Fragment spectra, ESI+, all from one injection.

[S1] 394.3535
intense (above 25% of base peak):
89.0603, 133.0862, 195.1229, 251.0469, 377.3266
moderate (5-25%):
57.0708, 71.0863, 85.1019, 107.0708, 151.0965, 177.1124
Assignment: C21H48NO5+; most likely C21H44O5 as [M+NH4]+. No structure assigned. (p = 0.97). Retention 2127 s.
Assigned peaks: 57.0708 = C4H9+; 71.0863 = C5H11+; 85.1019 = C6H13+; 107.0708 = C4H11O3+; 151.0965 = C6H15O4+; 195.1229 = C8H19O5+ (C13H29N lost); 377.3266 = C21H45O5+ (NH3 lost)
Ranked candidates for C21H44O5 [M+NH4]+: 2-[2-[2-(2-tridecoxyethoxy)ethoxy]ethoxy]ethanol, CCCCCCCCCCCCCOCCOCCOCCOCCO (0.30); 2-[2-[2-[2-(11-methyldodecoxy)ethoxy]ethoxy]ethoxy]ethanol, CC(C)CCCCCCCCCCOCCOCCOCCOCCO (0.05); not listed (0.65)

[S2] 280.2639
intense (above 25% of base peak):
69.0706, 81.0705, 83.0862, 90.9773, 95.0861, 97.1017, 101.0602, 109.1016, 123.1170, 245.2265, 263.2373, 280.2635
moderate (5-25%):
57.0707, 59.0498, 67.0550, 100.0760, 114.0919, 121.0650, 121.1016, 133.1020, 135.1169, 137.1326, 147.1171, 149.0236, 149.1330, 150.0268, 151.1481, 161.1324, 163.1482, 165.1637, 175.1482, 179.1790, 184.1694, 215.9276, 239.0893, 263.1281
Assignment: Composition C18H34NO+; not identified further. (p = 1.00). Retention 2132 s.
Assigned peaks: 57.0707 = C4H9+; 59.0498 = C3H7O+; 67.0550 = C5H7+; 69.0706 = C5H9+; 81.0705 = C6H9+ (C12H25NO lost); 83.0862 = C6H11+ (C12H23NO lost); 95.0861 = C7H11+ (C11H23NO lost); 97.1017 = C7H13+ (C11H21NO lost); 100.0760 = C5H10NO+ (C13H24 lost); 109.1016 = C8H13+ (C10H21NO lost); 114.0919 = C6H12NO+ (C12H22 lost); 121.0650 = C8H9O+ (C10H25N lost); 121.1016 = C9H13+ (C9H21NO lost); 123.1170 = C9H15+ (C9H19NO lost); 133.1020 = C10H13+ (C8H21NO lost); 135.1169 = C10H15+ (C8H19NO lost); 137.1326 = C10H17+ (C8H17NO lost); 147.1171 = C11H15+ (C7H19NO lost); 149.1330 = C11H17+ (C7H17NO lost); 151.1481 = C11H19+ (C7H15NO lost); 163.1482 = C12H19+ (C6H15NO lost); 165.1637 = C12H21+ (C6H13NO lost); 179.1790 = C13H23+ (C5H11NO lost); 184.1694 = C11H22NO+ (C7H12 lost); 245.2265 = C18H29+ (H2O + NH3 lost); 263.2373 = C18H31O+ (NH3 lost); 280.2635 = C18H34NO+ (precursor)

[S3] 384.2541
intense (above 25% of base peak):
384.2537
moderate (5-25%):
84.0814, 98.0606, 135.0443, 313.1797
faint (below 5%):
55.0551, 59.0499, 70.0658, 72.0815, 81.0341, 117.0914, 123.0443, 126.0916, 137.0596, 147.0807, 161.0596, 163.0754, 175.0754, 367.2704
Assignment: C24H34NO3+; most likely C24H33NO3 as [M+H]+. No structure assigned. Class: Benzodioxoles. (p = 0.95). Retention 2139 s.
Assigned peaks: 55.0551 = C4H7+; 59.0499 = C3H7O+; 70.0658 = C4H8N+; 72.0815 = C4H10N+; 81.0341 = C5H5O+; 84.0814 = C5H10N+; 98.0606 = C5H8NO+; 117.0914 = C6H13O2+; 123.0443 = C7H7O2+; 126.0916 = C7H12NO+; 135.0443 = C8H7O2+; 137.0596 = C8H9O2+; 147.0807 = C10H11O+; 161.0596 = C10H9O2+; 163.0754 = C10H11O2+; 175.0754 = C11H11O2+; 313.1797 = C20H25O3+ (C4H9N lost); 384.2537 = C24H34NO3+ (precursor)
Ranked candidates for C24H33NO3 [M+H]+: O=C(C=CCCCCCCCCC=Cc1ccc2c(c1)OCO2)N1CCCC1 (in silico) (0.16); not listed (0.84)

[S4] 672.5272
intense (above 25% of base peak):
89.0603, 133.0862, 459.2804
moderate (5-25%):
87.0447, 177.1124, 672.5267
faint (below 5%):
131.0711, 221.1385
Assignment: C34H74NO11+; most likely C34H70O11 as [M+NH4]+. No structure assigned. (p = 0.93). Retention 2159 s.
Assigned peaks: 87.0447 = C4H7O2+; 89.0603 = C4H9O2+; 133.0862 = C6H13O3+; 177.1124 = C8H17O4+; 459.2804 = C20H43O11+; 672.5267 = C34H74NO11+ (precursor)
Ranked candidates for C34H70O11 [M+NH4]+: CCCCCCCCCCCCCCOCCOCCOCCOCCOCCOCCOCCOCCOCCOCCO (0.28); CCCCCCCCCCCCC(C)OCCOCCOCCOCCOCCOCCOCCOCCOCCOCCO (in silico) (0.05); not listed (0.67)

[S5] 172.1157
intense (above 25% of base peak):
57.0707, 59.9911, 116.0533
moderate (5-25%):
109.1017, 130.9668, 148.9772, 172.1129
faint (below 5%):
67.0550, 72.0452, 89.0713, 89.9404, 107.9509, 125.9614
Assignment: C9H18NS+; most likely C9H17NS as [M+H]+. No structure assigned. (p = 0.99). Retention 2169 s.
Assigned peaks: 57.0707 = C4H9+ (C5H9NS lost); 59.9911 = CH2NS+ (C8H16 lost); 109.1017 = C8H13+ (CH5NS lost); 116.0533 = C5H10NS+ (C4H8 lost)
Ranked candidates for C9H17NS [M+H]+: 1-isothiocyanato-2,4,4-trimethylpentane, CC(CN=C=S)CC(C)(C)C (0.12); 1-isothiocyanatooctane, CCCCCCCCN=C=S (0.11); CC(C)CCCCCN=C=S (in silico) (0.09); 1-isothiocyanato-2-methylheptane, CCCCCC(C)CN=C=S (0.03); not listed (0.65)

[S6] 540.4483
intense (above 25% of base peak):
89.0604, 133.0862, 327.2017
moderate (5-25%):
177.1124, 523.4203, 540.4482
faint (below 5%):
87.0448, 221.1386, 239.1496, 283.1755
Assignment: C28H62NO8+; most likely C28H58O8 as [M+NH4]+. No structure assigned. (p = 0.97). Retention 2198 s.
Assigned peaks: 239.1496 = C10H23O6+; 283.1755 = C12H27O7+; 327.2017 = C14H31O8+; 523.4203 = C28H59O8+ (NH3 lost); 540.4482 = C28H62NO8+ (precursor)
Ranked candidates for C28H58O8 [M+NH4]+: CCCCCCCCCCCCCCOCCOCCOCCOCCOCCOCCOCCO (0.59); not listed (0.41)

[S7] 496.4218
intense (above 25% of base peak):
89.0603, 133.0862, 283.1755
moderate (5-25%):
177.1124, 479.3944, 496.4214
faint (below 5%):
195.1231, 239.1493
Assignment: C26H58NO7+; most likely C26H54O7 as [M+NH4]+. No structure assigned. (p = 0.92). Retention 2207 s.
Assigned peaks: 195.1231 = C8H19O5+; 283.1755 = C12H27O7+; 479.3944 = C26H55O7+ (NH3 lost); 496.4214 = C26H58NO7+ (precursor)
Ranked candidates for C26H54O7 [M+NH4]+: 3,6,9,12,15,18-Hexaoxadotriacontan-1-ol, CCCCCCCCCCCCCCOCCOCCOCCOCCOCCOCCO (0.30); CCCCCCCCCCCCC(C)OCCOCCOCCOCCOCCOCCO (in silico) (0.07); not listed (0.63)

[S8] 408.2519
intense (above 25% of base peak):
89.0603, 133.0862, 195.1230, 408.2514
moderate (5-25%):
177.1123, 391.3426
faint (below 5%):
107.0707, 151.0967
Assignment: C24H35NNaO3+; most likely C24H35NO3 as [M+Na]+. No structure assigned. Class: Benzodioxoles. Another ion of the same compound would help confirm this. (p = 0.92). Retention 2217 s.
Assigned peaks: 107.0707 = C4H11O3+; 408.2514 = C24H35NNaO3+ (precursor)

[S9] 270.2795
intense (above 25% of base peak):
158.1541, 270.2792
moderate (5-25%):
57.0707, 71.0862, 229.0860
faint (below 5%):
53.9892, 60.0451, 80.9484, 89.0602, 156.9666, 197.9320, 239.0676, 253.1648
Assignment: C17H36NO+; most likely C17H35NO as [M+H]+. No structure assigned. (p = 0.94). Retention 2235 s.
Assigned peaks: 57.0707 = C4H9+; 60.0451 = C2H6NO+; 71.0862 = C5H11+ (C12H25NO lost); 158.1541 = C9H20NO+ (C8H16 lost); 270.2792 = C17H36NO+ (precursor)
Ranked candidates for C17H35NO [M+H]+: N,N-bis(2-ethylhexyl)formamide, CCCCC(CC)CN(C=O)CC(CC)CCCC (0.28); N,N-dioctylformamide, CCCCCCCCN(C=O)CCCCCCCC (0.06); N-octylnonanamide, CCCCCCCCNC(=O)CCCCCCCC (0.04); not listed (0.62)

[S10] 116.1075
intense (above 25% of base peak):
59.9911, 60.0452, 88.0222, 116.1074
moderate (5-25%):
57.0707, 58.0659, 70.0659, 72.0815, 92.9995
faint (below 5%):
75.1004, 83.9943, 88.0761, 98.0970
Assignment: Composition C6H14NO+; not identified further. (p = 0.97). Retention 2243 s.
Assigned peaks: 57.0707 = C4H9+ (C2H5NO lost); 58.0659 = C3H8N+ (C3H6O lost); 60.0452 = C2H6NO+ (C4H8 lost); 70.0659 = C4H8N+ (C2H6O lost); 72.0815 = C4H10N+ (C2H4O lost); 116.1074 = C6H14NO+ (precursor)

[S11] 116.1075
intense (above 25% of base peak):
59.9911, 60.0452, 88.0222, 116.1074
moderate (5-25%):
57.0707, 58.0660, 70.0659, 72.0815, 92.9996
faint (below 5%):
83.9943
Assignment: Composition C6H14NO+; not identified further. (p = 0.97). Retention 2271 s.
Assigned peaks: 57.0707 = C4H9+ (C2H5NO lost); 58.0660 = C3H8N+ (C3H6O lost); 60.0452 = C2H6NO+ (C4H8 lost); 70.0659 = C4H8N+ (C2H6O lost); 72.0815 = C4H10N+ (C2H4O lost); 116.1074 = C6H14NO+ (precursor)

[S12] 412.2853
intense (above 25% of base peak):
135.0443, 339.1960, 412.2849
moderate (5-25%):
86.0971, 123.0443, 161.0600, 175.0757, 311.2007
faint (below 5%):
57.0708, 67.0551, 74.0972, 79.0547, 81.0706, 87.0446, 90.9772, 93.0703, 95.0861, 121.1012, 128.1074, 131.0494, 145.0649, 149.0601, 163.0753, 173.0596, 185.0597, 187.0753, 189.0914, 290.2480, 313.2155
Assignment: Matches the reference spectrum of Brachystamide b. Formula C26H37NO3, ion [M+H]+, structure CC(C)CNC(=O)C=CC=CCCCCCCCCC=Cc1ccc2c(c1)OCO2. Chain, branch and double-bond positions are not determined. Retention 2287 s.
Assigned peaks: 57.0708 = C4H9+; 67.0551 = C5H7+; 74.0972 = C4H12N+; 79.0547 = C6H7+; 81.0706 = C6H9+; 86.0971 = C5H12N+; 93.0703 = C7H9+; 95.0861 = C7H11+; 121.1012 = C9H13+; 123.0443 = C7H7O2+; 128.1074 = C7H14NO+; 131.0494 = C9H7O+; 135.0443 = C8H7O2+; 145.0649 = C10H9O+; 149.0601 = C9H9O2+; 161.0600 = C10H9O2+; 163.0753 = C10H11O2+; 173.0596 = C11H9O2+; 175.0757 = C11H11O2+; 185.0597 = C12H9O2+; 187.0753 = C12H11O2+; 189.0914 = C12H13O2+; 290.2480 = C19H32NO+ (C7H6O2 lost); 311.2007 = C21H27O2+ (C5H11NO lost); 339.1960 = C22H27O3+ (C4H11N lost); 412.2849 = C26H38NO3+ (precursor)

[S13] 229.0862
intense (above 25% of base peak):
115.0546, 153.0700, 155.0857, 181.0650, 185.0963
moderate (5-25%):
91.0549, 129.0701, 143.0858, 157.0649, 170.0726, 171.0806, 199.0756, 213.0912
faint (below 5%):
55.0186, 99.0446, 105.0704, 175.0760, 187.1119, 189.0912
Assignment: Composition C14H13O3+; not identified further. (p = 1.00). Retention 2377 s.
Assigned peaks: 55.0186 = C3H3O+ (C11H10O2 lost); 91.0549 = C7H7+ (C7H6O3 lost); 105.0704 = C8H9+ (C6H4O3 lost); 115.0546 = C9H7+ (C5H6O3 lost); 129.0701 = C10H9+ (C4H4O3 lost); 143.0858 = C11H11+ (C3H2O3 lost); 153.0700 = C12H9+ (C2H4O3 lost); 155.0857 = C12H11+ (C2H2O3 lost); 157.0649 = C11H9O+ (C3H4O2 lost); 171.0806 = C12H11O+ (C2H2O2 lost); 181.0650 = C13H9O+ (CH4O2 lost); 185.0963 = C13H13O+ (CO2 lost); 199.0756 = C13H11O2+ (CH2O lost)

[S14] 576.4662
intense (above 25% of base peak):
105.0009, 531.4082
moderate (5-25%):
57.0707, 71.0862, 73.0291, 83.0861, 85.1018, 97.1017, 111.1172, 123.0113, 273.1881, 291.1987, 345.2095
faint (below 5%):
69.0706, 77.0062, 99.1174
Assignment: C32H66NO5S+; most likely C32H62O5S as [M+NH4]+. No structure assigned. (p = 0.90). Retention 2445 s.
Assigned peaks: 57.0707 = C4H9+; 69.0706 = C5H9+; 71.0862 = C5H11+; 73.0291 = C3H5O2+; 83.0861 = C6H11+; 85.1018 = C6H13+; 97.1017 = C7H13+; 105.0009 = C3H5O2S+; 111.1172 = C8H15+; 123.0113 = C3H7O3S+; 273.1881 = C15H29O2S+; 291.1987 = C15H31O3S+; 531.4082 = C30H59O5S+ (C2H7N lost)
Ranked candidates for C32H62O5S [M+NH4]+: CCCCCCCCCCCCCCOC(=O)CCS(=O)CCC(=O)OCCCCCCCCCCCC (in silico) (0.20); not listed (0.80)

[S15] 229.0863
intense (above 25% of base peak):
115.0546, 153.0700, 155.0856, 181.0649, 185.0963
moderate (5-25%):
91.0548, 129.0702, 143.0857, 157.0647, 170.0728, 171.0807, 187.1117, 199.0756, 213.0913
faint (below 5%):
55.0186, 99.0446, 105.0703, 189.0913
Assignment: Composition C14H13O3+; not identified further. (p = 1.00). Retention 2464 s.
Assigned peaks: 55.0186 = C3H3O+ (C11H10O2 lost); 91.0548 = C7H7+ (C7H6O3 lost); 105.0703 = C8H9+ (C6H4O3 lost); 115.0546 = C9H7+ (C5H6O3 lost); 129.0702 = C10H9+ (C4H4O3 lost); 143.0857 = C11H11+ (C3H2O3 lost); 153.0700 = C12H9+ (C2H4O3 lost); 155.0856 = C12H11+ (C2H2O3 lost); 157.0647 = C11H9O+ (C3H4O2 lost); 171.0807 = C12H11O+ (C2H2O2 lost); 181.0649 = C13H9O+ (CH4O2 lost); 185.0963 = C13H13O+ (CO2 lost); 199.0756 = C13H11O2+ (CH2O lost)

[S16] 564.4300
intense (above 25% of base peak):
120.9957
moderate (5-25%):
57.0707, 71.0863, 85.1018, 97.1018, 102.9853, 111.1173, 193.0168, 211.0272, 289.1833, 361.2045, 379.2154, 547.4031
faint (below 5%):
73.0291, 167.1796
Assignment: Composition C30H62NO6S+; not identified further. (p = 0.98). Retention 2472 s.
Assigned peaks: 57.0707 = C4H9+; 71.0863 = C5H11+; 85.1018 = C6H13+; 97.1018 = C7H13+; 102.9853 = C3H3O2S+; 111.1173 = C8H15+; 120.9957 = C3H5O3S+; 193.0168 = C6H9O5S+; 211.0272 = C6H11O6S+; 289.1833 = C15H29O3S+; 379.2154 = C18H35O6S+ (C12H27N lost); 547.4031 = C30H59O6S+ (NH3 lost)

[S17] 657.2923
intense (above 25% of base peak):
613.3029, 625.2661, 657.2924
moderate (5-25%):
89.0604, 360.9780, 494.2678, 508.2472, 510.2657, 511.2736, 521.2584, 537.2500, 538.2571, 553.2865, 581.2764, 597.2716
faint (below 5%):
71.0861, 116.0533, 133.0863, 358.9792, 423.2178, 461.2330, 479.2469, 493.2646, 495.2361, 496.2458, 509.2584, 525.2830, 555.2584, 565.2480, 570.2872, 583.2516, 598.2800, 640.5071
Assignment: C36H41N4O8+; most likely C36H40N4O8 as [M+H]+. No structure assigned. Class: Tetrapyrroles and derivatives. (p = 0.92). Retention 2479 s.
Assigned peaks: 510.2657 = C33H36NO4+ (C3H5N3O4 lost); 581.2764 = C34H37N4O5+ (C2H4O3 lost); 597.2716 = C34H37N4O6+ (C2H4O2 lost); 613.3029 = C35H41N4O6+ (CO2 lost); 625.2661 = C35H37N4O7+ (CH4O lost); 657.2924 = C36H41N4O8+ (precursor)

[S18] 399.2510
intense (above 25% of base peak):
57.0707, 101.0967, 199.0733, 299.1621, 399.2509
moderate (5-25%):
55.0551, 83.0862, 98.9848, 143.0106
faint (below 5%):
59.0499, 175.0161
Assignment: [M+H]+ of C18H39O7P: Tri(butoxyethyl)phosphate, CCCCOCCOP(=O)(OCCOCCCC)OCCOCCCC, or an isomer much like it. (p = 0.96). Retention 2491 s.
Assigned peaks: 55.0551 = C4H7+; 57.0707 = C4H9+; 83.0862 = C6H11+; 98.9848 = H4O4P+; 101.0967 = C6H13O+; 143.0106 = C2H8O5P+; 199.0733 = C6H16O5P+; 299.1621 = C12H28O6P+ (C6H12O lost); 399.2509 = C18H40O7P+ (precursor)
Ranked candidates for C18H39O7P [M+H]+: Tri(butoxyethyl)phosphate, CCCCOCCOP(=O)(OCCOCCCC)OCCOCCCC (0.48); not listed (0.52)

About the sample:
Sample origin: Piper sarmentosum
MS platform: Q Exactive
Material: leaf
Data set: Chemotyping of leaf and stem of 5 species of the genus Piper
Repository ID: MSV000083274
